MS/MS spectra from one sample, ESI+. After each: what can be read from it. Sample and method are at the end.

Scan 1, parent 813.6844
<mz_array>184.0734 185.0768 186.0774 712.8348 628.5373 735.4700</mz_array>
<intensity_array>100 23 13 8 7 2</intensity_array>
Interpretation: Lipid: SM 42:2;O2 (C47H93N2O6P, [M+H]+). Sum composition; the individual chains are not resolved. tR 912 s.
Assigned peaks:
184.0734 C5H15NO4P+

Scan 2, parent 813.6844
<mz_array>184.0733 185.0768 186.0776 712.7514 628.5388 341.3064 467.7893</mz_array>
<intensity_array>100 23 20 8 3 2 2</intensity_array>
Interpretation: sphingomyelin; SM 42:2;O2; C47H93N2O6P; [M+H]+. Only the total of carbons and double bonds is known. tR 908 s.
Assigned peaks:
184.0733 C5H15NO4P+

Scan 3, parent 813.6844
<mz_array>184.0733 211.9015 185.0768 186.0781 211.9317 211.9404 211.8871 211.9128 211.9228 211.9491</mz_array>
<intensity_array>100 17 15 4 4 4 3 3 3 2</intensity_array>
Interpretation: Level 3: SM 42:2;O2 | C47H93N2O6P | [M+H]+. tR 919 s.
Assigned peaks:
184.0733 C5H15NO4P+

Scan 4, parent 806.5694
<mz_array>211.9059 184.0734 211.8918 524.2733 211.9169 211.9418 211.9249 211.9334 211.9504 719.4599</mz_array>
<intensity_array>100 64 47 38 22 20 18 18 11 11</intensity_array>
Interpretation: PC 38:6, C46H80NO8P, [M+H]+; phosphatidylcholine by its class-specific fragments. tR 924 s.
Assigned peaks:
184.0734 C5H15NO4P+

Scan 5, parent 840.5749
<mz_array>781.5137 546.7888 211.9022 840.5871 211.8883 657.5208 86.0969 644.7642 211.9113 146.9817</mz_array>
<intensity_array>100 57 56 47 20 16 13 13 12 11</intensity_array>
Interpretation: No confident match or formula. tR 926 s.

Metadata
Sample origin: Saccharomyces cerevisiae
MS platform: Q Exactive
Method: LC-MS PRM, Q Exactive HF, C18 reverse phase
Material: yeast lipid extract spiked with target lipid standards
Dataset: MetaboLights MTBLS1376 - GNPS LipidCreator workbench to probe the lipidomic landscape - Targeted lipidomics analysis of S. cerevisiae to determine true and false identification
Keywords: GNPS Metabolomics MetaboLights
